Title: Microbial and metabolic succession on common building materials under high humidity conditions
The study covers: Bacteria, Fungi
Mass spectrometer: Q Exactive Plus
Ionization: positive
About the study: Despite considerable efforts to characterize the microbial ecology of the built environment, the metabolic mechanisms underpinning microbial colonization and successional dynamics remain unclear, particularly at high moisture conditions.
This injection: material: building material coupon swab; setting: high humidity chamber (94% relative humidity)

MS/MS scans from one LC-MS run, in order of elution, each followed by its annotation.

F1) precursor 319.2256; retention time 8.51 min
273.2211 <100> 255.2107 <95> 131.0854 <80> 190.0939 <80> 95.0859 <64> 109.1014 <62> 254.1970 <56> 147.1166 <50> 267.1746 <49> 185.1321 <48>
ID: Ion formula C20H31O3+; adduct and structure open.
Assigned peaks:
- m/z 273.2211 C19H29O+ loss of CH2O2
- m/z 267.1746 C19H23O+ loss of CH8O2
- m/z 255.2107 C19H27+ loss of CH2O2 + H2O
- m/z 185.1321 C14H17+
- m/z 147.1166 C11H15+
- m/z 131.0854 C10H11+
- m/z 109.1014 C8H13+
- m/z 95.0859 C7H11+

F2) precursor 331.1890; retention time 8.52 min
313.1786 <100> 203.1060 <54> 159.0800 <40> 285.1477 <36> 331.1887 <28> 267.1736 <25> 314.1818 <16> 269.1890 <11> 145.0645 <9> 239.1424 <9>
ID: Ion formula C20H27O4+; adduct and structure open. Class: Prenol lipids.
Assigned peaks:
- m/z 331.1887 precursor
- m/z 313.1786 C20H25O3+ loss of H2O
- m/z 285.1477 C18H21O3+ loss of C2H6O
- m/z 269.1890 C19H25O+ loss of CH2O3
- m/z 267.1736 C19H23O+ loss of CH2O2 + H2O
- m/z 239.1424 C17H19O+ loss of C3H8O3
- m/z 203.1060 C13H15O2+
- m/z 159.0800 C11H11O+
- m/z 145.0645 C10H9O+

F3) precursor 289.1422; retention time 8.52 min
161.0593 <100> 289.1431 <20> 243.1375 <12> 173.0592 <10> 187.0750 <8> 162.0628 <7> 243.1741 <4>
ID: Ion formula C17H21O4+; adduct and structure open. Class: Prenol lipids.
Assigned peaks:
- m/z 289.1431 precursor
- m/z 243.1375 C16H19O2+ loss of CH2O2
- m/z 187.0750 C12H11O2+
- m/z 173.0592 C11H9O2+
- m/z 161.0593 C10H9O2+

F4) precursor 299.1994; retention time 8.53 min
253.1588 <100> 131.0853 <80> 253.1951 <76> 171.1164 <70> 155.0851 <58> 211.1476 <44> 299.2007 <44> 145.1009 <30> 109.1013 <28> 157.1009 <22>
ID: Ion formula C20H27O2+; adduct and structure open.
Assigned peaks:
- m/z 299.2007 precursor
- m/z 253.1951 C19H25+ loss of CH2O2
- m/z 253.1588 C18H21O+ loss of C2H6O
- m/z 211.1476 C16H19+ loss of C4H8O2
- m/z 171.1164 C13H15+
- m/z 157.1009 C12H13+
- m/z 155.0851 C12H11+
- m/z 145.1009 C11H13+
- m/z 131.0853 C10H11+
- m/z 109.1013 C8H13+
Ranked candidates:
- CC(C)(O)c1ccc2c(c1)CCC1C(C)(C(=O)O)CCCC21C as [M+H-H2O]+ (8%)
- C=C(C)c1ccc2c(c1)CCC1C(C)(C(=O)O)CCCC21C as [M+H]+ (7%)
- not listed (85%)

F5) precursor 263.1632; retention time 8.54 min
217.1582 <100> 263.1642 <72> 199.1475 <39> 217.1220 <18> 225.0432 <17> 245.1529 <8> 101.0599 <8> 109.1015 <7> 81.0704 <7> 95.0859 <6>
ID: Ion formula C16H23O3+; adduct and structure open.
Assigned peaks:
- m/z 263.1642 precursor
- m/z 245.1529 C16H21O2+ loss of H2O
- m/z 217.1582 C15H21O+ loss of CH2O2
- m/z 217.1220 C14H17O2+ loss of C2H6O
- m/z 199.1475 C15H19+ loss of CH2O2 + H2O
- m/z 109.1015 C8H13+
- m/z 101.0599 C5H9O2+
- m/z 95.0859 C7H11+
- m/z 81.0704 C6H9+

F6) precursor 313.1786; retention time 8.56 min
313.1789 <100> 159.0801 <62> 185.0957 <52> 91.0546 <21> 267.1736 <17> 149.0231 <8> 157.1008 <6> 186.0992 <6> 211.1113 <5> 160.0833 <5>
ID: Ion formula C20H25O3+; adduct and structure open.
Assigned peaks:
- m/z 313.1789 precursor
- m/z 267.1736 C19H23O+ loss of CH2O2
- m/z 211.1113 C15H15O+
- m/z 185.0957 C13H13O+
- m/z 159.0801 C11H11O+
- m/z 157.1008 C12H13+
- m/z 149.0231 C8H5O3+
- m/z 91.0546 C7H7+

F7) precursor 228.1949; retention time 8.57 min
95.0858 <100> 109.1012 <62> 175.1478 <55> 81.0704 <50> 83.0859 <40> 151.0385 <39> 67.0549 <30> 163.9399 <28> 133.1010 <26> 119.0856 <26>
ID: Ion formula C13H26NO2+; adduct and structure open.
Assigned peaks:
- m/z 175.1478 C13H19+ loss of 2 H2O + NH3
- m/z 133.1010 C10H13+ loss of C3H13NO2
- m/z 119.0856 C9H11+
- m/z 109.1012 C8H13+
- m/z 95.0858 C7H11+
- m/z 83.0859 C6H11+
- m/z 81.0704 C6H9+
- m/z 67.0549 C5H7+

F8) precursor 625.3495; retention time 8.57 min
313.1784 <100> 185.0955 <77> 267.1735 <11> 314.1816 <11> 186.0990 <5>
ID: Ion formula C40H49O6+; adduct and structure open.
Assigned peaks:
- m/z 313.1784 C20H25O3+
- m/z 267.1735 C19H23O+
- m/z 185.0955 C13H13O+

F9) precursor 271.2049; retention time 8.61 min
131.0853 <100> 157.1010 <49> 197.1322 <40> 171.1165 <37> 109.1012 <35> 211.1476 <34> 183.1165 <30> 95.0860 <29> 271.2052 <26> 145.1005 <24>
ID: Ion formula C19H27O+; adduct and structure open.
Assigned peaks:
- m/z 271.2052 precursor
- m/z 211.1476 C16H19+ loss of C3H8O
- m/z 197.1322 C15H17+ loss of C4H10O
- m/z 183.1165 C14H15+ loss of C5H12O
- m/z 171.1165 C13H15+
- m/z 157.1010 C12H13+
- m/z 145.1005 C11H13+
- m/z 131.0853 C10H11+
- m/z 109.1012 C8H13+
- m/z 95.0860 C7H11+

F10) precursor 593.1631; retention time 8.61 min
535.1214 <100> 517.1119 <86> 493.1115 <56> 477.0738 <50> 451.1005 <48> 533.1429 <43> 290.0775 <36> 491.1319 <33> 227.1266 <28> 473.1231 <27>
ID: C31H29O12+; most likely C31H28O12 as [M+H]+. No structure assigned. Class: Naphthopyrans.
Assigned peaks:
- m/z 535.1214 C28H23O11+ loss of C3H6O
- m/z 533.1429 C29H25O10+ loss of C2H4O2
- m/z 517.1119 C28H21O10+ loss of C3H8O2
- m/z 493.1115 C26H21O10+
- m/z 491.1319 C27H23O9+
- m/z 473.1231 C27H21O8+
- m/z 451.1005 C24H19O9+
- m/z 290.0775 C15H14O6+•
Ranked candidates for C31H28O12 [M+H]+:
- aurasperone C, COc1cc(OC)c2c(O)c3c(c(-c4c(O)cc5cc6c(c(O)c5c4OC)C(=O)CC(C)(O)O6)c2c1)OC(C)(O)CC3=O (43%)
- not listed (57%)

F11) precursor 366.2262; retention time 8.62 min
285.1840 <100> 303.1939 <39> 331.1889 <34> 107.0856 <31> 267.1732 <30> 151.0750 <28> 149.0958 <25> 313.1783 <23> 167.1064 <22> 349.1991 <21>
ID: C20H32NO5+; most likely C20H28O5 as [M+NH4]+. No structure assigned.
Assigned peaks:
- m/z 331.1889 C20H27O4+ loss of H2O + NH3
- m/z 285.1840 C19H25O2+ loss of CH7NO3
- m/z 267.1732 C19H23O+ loss of CH9NO4
- m/z 167.1064 C10H15O2+
- m/z 151.0750 C9H11O2+
- m/z 149.0958 C10H13O+
- m/z 107.0856 C8H11+

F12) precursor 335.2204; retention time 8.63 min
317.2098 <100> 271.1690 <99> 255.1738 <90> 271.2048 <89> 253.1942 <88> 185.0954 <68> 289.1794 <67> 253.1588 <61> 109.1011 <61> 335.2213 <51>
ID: C20H31O4+; most likely C20H30O4 as [M+H]+. No structure assigned.
Assigned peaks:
- m/z 335.2213 precursor
- m/z 317.2098 C20H29O3+ loss of H2O
- m/z 289.1794 C18H25O3+ loss of C2H6O
- m/z 271.2048 C19H27O+ loss of CH2O2 + H2O
- m/z 271.1690 C18H23O2+ loss of C2H8O2
- m/z 255.1738 C18H23O+ loss of C2H8O3
- m/z 253.1942 C19H25+ loss of CH6O4
- m/z 253.1588 C18H21O+ loss of C2H10O3
- m/z 109.1011 C8H13+

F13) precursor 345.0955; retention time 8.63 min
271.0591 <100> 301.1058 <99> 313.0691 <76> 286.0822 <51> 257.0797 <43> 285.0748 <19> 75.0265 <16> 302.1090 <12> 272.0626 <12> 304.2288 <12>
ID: [M+H]+ of Trypacidin (C18H16O7); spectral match. O(C)c1cc(C)cc2c1C(=O)C1(O2)C(OC)=CC(=O)C=C1C(=O)OC.
Assigned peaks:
- m/z 301.1058 C17H17O5+ loss of CO2
- m/z 285.0748 C16H13O5+ loss of C2H4O2
- m/z 271.0591 C15H11O5+ loss of C3H6O2
- m/z 257.0797 C15H13O4+ loss of C3H4O3

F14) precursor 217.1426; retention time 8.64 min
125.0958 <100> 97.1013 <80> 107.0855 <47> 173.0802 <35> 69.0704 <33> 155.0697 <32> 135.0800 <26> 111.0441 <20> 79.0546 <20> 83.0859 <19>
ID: Ion formula C11H21O4+; adduct and structure open.
Assigned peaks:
- m/z 173.0802 C8H13O4+ loss of C3H8
- m/z 155.0697 C8H11O3+ loss of C3H10O
- m/z 135.0800 C9H11O+ loss of C2H10O3
- m/z 125.0958 C8H13O+ loss of C3H8O3
- m/z 111.0441 C6H7O2+
- m/z 107.0855 C8H11+
- m/z 97.1013 C7H13+
- m/z 83.0859 C6H11+
- m/z 79.0546 C6H7+
- m/z 69.0704 C5H9+

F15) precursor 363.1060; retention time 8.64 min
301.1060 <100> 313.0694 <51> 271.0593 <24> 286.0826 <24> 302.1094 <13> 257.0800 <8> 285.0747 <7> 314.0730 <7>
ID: C18H19O8+; most likely C18H18O8 as [M+H]+. No structure assigned. Class: Benzene and substituted derivatives.
Assigned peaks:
- m/z 313.0694 C17H13O6+ loss of CH6O2
- m/z 301.1060 C17H17O5+ loss of CH2O3
- m/z 286.0826 C16H14O5+•
- m/z 285.0747 C16H13O5+ loss of C2H6O3
- m/z 271.0593 C15H11O5+ loss of C3H8O3
- m/z 257.0800 C15H13O4+
Ranked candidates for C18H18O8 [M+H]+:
- COC(=O)c1cc(OC)cc(OC)c1Oc1cc(C)cc(O)c1C(=O)O (in silico) (6%)
- 8'-O-methylasterric acid, COC(=O)c1cc(O)cc(OC)c1Oc1cc(C)cc(OC)c1C(=O)O (5%)
- not listed (89%)

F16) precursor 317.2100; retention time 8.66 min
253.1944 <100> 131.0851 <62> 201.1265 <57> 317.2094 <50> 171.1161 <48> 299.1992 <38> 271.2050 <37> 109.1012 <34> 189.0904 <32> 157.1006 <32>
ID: Ion formula C20H29O3+; adduct and structure open.
Assigned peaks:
- m/z 317.2094 precursor
- m/z 299.1992 C20H27O2+ loss of H2O
- m/z 271.2050 C19H27O+ loss of CH2O2
- m/z 253.1944 C19H25+ loss of CH2O2 + H2O
- m/z 201.1265 C14H17O+
- m/z 189.0904 C12H13O2+
- m/z 171.1161 C13H15+
- m/z 157.1006 C12H13+
- m/z 131.0851 C10H11+
- m/z 109.1012 C8H13+

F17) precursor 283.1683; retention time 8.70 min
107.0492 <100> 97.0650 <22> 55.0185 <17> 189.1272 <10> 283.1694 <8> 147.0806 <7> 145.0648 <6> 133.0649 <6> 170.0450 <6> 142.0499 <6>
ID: Ion formula C19H23O2+; adduct and structure open. May be an in-source fragment.
Assigned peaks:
- m/z 283.1694 precursor
- m/z 189.1272 C13H17O+ loss of C6H6O
- m/z 147.0806 C10H11O+
- m/z 145.0648 C10H9O+
- m/z 133.0649 C9H9O+
- m/z 107.0492 C7H7O+
- m/z 97.0650 C6H9O+
- m/z 55.0185 C3H3O+

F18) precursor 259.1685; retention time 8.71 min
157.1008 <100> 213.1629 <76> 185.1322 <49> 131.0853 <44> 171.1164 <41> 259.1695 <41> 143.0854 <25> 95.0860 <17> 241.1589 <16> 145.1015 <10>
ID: Ion formula C17H23O2+; adduct and structure open.
Assigned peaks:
- m/z 259.1695 precursor
- m/z 241.1589 C17H21O+ loss of H2O
- m/z 213.1629 C16H21+ loss of CH2O2
- m/z 185.1322 C14H17+ loss of C3H6O2
- m/z 171.1164 C13H15+ loss of C4H8O2
- m/z 157.1008 C12H13+
- m/z 145.1015 C11H13+
- m/z 143.0854 C11H11+
- m/z 131.0853 C10H11+
- m/z 95.0860 C7H11+

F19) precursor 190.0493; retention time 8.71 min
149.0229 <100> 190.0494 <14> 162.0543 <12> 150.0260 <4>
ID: Ion formula C10H8NO3+; adduct and structure open.
Assigned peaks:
- m/z 190.0494 precursor
- m/z 162.0543 C9H8NO2+ loss of CO
- m/z 149.0229 C8H5O3+ loss of C2H3N

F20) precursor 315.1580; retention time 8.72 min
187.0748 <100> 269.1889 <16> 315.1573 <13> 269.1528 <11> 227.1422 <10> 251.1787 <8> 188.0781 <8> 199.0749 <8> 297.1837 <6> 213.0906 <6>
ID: Ion formula C19H23O4+; adduct and structure open.
Assigned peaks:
- m/z 315.1573 precursor
- m/z 269.1528 C18H21O2+ loss of CH2O2
- m/z 227.1422 C16H19O+ loss of C3H4O3
- m/z 213.0906 C14H13O2+
- m/z 199.0749 C13H11O2+
- m/z 187.0748 C12H11O2+

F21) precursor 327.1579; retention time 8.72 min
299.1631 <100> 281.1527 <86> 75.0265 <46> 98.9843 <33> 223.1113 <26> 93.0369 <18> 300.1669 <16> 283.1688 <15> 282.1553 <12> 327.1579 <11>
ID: Ion formula C20H23O4+; adduct and structure open.
Assigned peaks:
- m/z 327.1579 precursor
- m/z 299.1631 C19H23O3+ loss of CO
- m/z 283.1688 C19H23O2+ loss of CO2
- m/z 281.1527 C19H21O2+ loss of CH2O2
- m/z 223.1113 C16H15O+
Ranked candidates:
- CC12CCCC3(C)C1=C(OC2=O)C(=O)c1cc(C(C)(C)O)ccc13 as [M+H]+ (32%)
- Cc1cc(=O)c(C)c2c3c1CC1C4CC(C)C(CC2)(C(=O)O4)C31O as [M+H]+ (5%)
- Cc1c2c3c(cc(=O)c1C)CCC14C(=O)OC(CC1C)C(C2)C34O as [M+H]+ (5%)
- CC1(C(=O)O)CCCC2(C)C1=C(O)C(=O)c1cc(C(C)(C)O)ccc12 as [M+H-H2O]+ (4%)
- not listed (54%)

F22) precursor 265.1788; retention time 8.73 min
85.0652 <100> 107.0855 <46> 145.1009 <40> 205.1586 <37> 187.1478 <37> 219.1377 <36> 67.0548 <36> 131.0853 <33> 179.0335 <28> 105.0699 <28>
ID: Ion formula C16H25O3+; adduct and structure open.
Assigned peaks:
- m/z 219.1377 C14H19O2+ loss of C2H6O
- m/z 205.1586 C14H21O+ loss of C2H4O2
- m/z 187.1478 C14H19+ loss of C2H6O3
- m/z 145.1009 C11H13+
- m/z 131.0853 C10H11+
- m/z 107.0855 C8H11+
- m/z 105.0699 C8H9+
- m/z 85.0652 C5H9O+
- m/z 67.0548 C5H7+

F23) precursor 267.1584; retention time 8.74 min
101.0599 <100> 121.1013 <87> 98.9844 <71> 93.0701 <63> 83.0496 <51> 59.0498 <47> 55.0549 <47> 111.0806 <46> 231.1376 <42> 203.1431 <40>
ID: Ion formula C15H23O4+; adduct and structure open.
Assigned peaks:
- m/z 231.1376 C15H19O2+ loss of 2 H2O
- m/z 203.1431 C14H19O+ loss of CH2O2 + H2O
- m/z 121.1013 C9H13+
- m/z 111.0806 C7H11O+
- m/z 101.0599 C5H9O2+
- m/z 93.0701 C7H9+
- m/z 83.0496 C5H7O+
- m/z 59.0498 C3H7O+
- m/z 55.0549 C4H7+

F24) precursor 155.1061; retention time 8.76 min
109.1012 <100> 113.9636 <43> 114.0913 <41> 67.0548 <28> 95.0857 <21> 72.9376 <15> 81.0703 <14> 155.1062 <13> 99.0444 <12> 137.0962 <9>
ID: C9H15O2+; most likely C9H14O2 as [M+H]+. No structure assigned.
Assigned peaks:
- m/z 155.1062 precursor
- m/z 137.0962 C9H13O+ loss of H2O
- m/z 109.1012 C8H13+ loss of CH2O2
- m/z 99.0444 C5H7O2+ loss of C4H8
- m/z 95.0857 C7H11+ loss of C2H4O2
- m/z 81.0703 C6H9+ loss of C3H6O2
- m/z 67.0548 C5H7+ loss of C4H8O2
Ranked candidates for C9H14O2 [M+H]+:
- 5-pent-1-enyloxolan-2-one, CCCC=CC1CCC(=O)O1 (14%)
- not listed (86%)

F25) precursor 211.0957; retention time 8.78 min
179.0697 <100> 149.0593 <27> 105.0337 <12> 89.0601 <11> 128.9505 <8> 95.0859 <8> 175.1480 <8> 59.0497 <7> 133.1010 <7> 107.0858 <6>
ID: C11H15O4+; most likely C11H14O4 as [M+H]+. No structure assigned. Class: Benzene and substituted derivatives.
Assigned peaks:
- m/z 179.0697 C10H11O3+ loss of CH4O
- m/z 149.0593 C9H9O2+ loss of C2H6O2
- m/z 133.1010 C10H13+ loss of CH2O4
- m/z 107.0858 C8H11+
- m/z 105.0337 C7H5O+
- m/z 95.0859 C7H11+
- m/z 89.0601 C4H9O2+
- m/z 59.0497 C3H7O+

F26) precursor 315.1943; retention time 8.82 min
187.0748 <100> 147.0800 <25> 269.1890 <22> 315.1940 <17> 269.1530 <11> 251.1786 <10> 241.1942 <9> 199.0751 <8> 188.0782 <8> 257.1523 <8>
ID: Ion formula C20H27O3+; adduct and structure open.
Assigned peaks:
- m/z 315.1940 precursor
- m/z 269.1890 C19H25O+ loss of CH2O2
- m/z 269.1530 C18H21O2+ loss of C2H6O
- m/z 251.1786 C19H23+ loss of CH2O2 + H2O
- m/z 241.1942 C18H25+ loss of C2H2O3
- m/z 199.0751 C13H11O2+
- m/z 187.0748 C12H11O2+
- m/z 147.0800 C10H11O+

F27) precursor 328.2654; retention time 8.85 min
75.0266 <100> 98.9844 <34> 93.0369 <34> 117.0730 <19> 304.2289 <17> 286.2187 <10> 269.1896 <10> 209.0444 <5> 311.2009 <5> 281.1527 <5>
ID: Not annotated.

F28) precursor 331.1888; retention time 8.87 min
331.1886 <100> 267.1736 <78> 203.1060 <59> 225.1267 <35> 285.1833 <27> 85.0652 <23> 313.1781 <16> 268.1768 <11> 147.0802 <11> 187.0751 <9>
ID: C20H27O4+; most likely C20H26O4 as [M+H]+. No structure assigned.
Assigned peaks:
- m/z 331.1886 precursor
- m/z 267.1736 C19H23O+ loss of CH2O2 + H2O
- m/z 225.1267 C16H17O+
- m/z 203.1060 C13H15O2+
- m/z 187.0751 C12H11O2+
- m/z 147.0802 C10H11O+
- m/z 85.0652 C5H9O+

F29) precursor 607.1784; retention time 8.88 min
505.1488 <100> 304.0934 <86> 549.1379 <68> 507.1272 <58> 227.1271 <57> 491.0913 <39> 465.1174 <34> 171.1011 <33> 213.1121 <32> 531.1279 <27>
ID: Ion formula C32H31O12+; adduct and structure open. Class: Naphthopyrans.
Assigned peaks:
- m/z 549.1379 C29H25O11+ loss of C3H6O
- m/z 531.1279 C29H23O10+ loss of C3H8O2
- m/z 507.1272 C27H23O10+
- m/z 505.1488 C28H25O9+
- m/z 465.1174 C25H21O9+
- m/z 304.0934 C16H16O6+•
- m/z 227.1271 C12H19O4+
- m/z 213.1121 C11H17O4+
- m/z 171.1011 C9H15O3+

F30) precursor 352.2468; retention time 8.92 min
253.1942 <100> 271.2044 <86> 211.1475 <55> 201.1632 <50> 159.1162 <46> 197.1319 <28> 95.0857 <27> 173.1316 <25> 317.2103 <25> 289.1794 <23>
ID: C20H34NO4+; most likely C20H30O4 as [M+NH4]+. No structure assigned.
Assigned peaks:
- m/z 317.2103 C20H29O3+ loss of H2O + NH3
- m/z 289.1794 C18H25O3+ loss of C2H9NO
- m/z 253.1942 C19H25+ loss of CH9NO4
- m/z 201.1632 C15H21+
- m/z 173.1316 C13H17+
- m/z 159.1162 C12H15+
- m/z 95.0857 C7H11+

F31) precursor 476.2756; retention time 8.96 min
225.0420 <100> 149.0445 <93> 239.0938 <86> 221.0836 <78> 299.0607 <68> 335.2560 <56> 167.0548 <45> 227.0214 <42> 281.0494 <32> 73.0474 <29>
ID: Lipid: LPE 18:3 (C23H42NO7P, [M+H]+). Double-bond position and branching are not determined.
Assigned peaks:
- m/z 239.0938 C15H13NO2+•
- m/z 221.0836 C15H11NO+•

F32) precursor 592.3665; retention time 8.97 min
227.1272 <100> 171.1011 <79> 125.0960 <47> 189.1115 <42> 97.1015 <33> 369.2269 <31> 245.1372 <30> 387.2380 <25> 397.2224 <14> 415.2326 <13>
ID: C29H54NO11+; most likely C29H50O11 as [M+NH4]+. No structure assigned.
Assigned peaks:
- m/z 415.2326 C21H35O8+
- m/z 387.2380 C20H35O7+
- m/z 369.2269 C20H33O6+
- m/z 227.1272 C12H19O4+
- m/z 189.1115 C9H17O4+
- m/z 171.1011 C9H15O3+
- m/z 125.0960 C8H13O+
- m/z 97.1015 C7H13+

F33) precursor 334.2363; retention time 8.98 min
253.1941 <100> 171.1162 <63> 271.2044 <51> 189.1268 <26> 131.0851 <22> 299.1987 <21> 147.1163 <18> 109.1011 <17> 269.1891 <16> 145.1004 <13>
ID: C20H32NO3+; most likely C20H28O3 as [M+NH4]+. No structure assigned.
Assigned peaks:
- m/z 271.2044 C19H27O+ loss of CH5NO2
- m/z 269.1891 C19H25O+ loss of CH7NO2
- m/z 253.1941 C19H25+ loss of CH7NO3
- m/z 189.1268 C13H17O+
- m/z 171.1162 C13H15+
- m/z 147.1163 C11H15+
- m/z 145.1004 C11H13+
- m/z 131.0851 C10H11+
- m/z 109.1011 C8H13+
Ranked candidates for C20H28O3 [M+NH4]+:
- CC(C)(O)c1ccc2c(c1)CCC1C(C)(C(=O)O)CCCC21C (28%)
- Majusanic acid E, CC(CO)c1ccc2c(c1)CCC1C(C)(C(=O)O)CCCC21C (4%)
- not listed (68%)

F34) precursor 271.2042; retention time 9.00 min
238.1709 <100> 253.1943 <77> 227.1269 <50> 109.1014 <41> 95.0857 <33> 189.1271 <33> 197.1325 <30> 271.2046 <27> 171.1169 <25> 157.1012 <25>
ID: Ion formula C19H27O+; adduct and structure open. May be an in-source fragment of F33.
Assigned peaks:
- m/z 271.2046 precursor
- m/z 253.1943 C19H25+ loss of H2O
- m/z 238.1709 C18H22+•
- m/z 197.1325 C15H17+ loss of C4H10O
- m/z 189.1271 C13H17O+ loss of C6H10
- m/z 171.1169 C13H15+
- m/z 157.1012 C12H13+
- m/z 109.1014 C8H13+
- m/z 95.0857 C7H11+

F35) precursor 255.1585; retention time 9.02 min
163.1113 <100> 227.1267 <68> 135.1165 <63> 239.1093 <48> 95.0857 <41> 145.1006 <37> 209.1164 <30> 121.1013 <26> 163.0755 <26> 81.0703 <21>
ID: C14H23O4+; most likely C14H22O4 as [M+H]+. No structure assigned.
Assigned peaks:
- m/z 209.1164 C12H17O3+ loss of C2H6O
- m/z 163.1113 C11H15O+ loss of C3H8O3
- m/z 145.1006 C11H13+
- m/z 135.1165 C10H15+
- m/z 121.1013 C9H13+
- m/z 95.0857 C7H11+
- m/z 81.0703 C6H9+

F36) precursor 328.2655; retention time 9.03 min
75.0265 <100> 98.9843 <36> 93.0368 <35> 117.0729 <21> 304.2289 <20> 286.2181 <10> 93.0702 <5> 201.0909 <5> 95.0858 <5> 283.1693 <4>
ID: No annotation.

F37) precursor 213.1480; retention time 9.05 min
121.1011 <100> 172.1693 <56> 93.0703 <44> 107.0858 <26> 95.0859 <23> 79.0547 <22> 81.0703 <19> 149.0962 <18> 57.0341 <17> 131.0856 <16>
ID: C12H21O3+; most likely C12H20O3 as [M+H]+. No structure assigned.
Assigned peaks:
- m/z 149.0962 C10H13O+ loss of C2H8O2
- m/z 131.0856 C10H11+ loss of C2H10O3
- m/z 121.1011 C9H13+ loss of C3H8O3
- m/z 107.0858 C8H11+
- m/z 95.0859 C7H11+
- m/z 93.0703 C7H9+
- m/z 81.0703 C6H9+
- m/z 79.0547 C6H7+
- m/z 57.0341 C3H5O+

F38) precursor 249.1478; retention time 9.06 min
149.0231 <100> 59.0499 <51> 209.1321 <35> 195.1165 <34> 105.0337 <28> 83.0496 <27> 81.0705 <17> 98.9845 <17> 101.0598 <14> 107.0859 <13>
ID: C15H21O3+; most likely C15H20O3 as [M+H]+. No structure assigned.
Assigned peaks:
- m/z 195.1165 C15H15+ loss of 3 H2O
- m/z 149.0231 C8H5O3+
- m/z 107.0859 C8H11+
- m/z 105.0337 C7H5O+
- m/z 101.0598 C5H9O2+
- m/z 83.0496 C5H7O+
- m/z 81.0705 C6H9+
- m/z 59.0499 C3H7O+
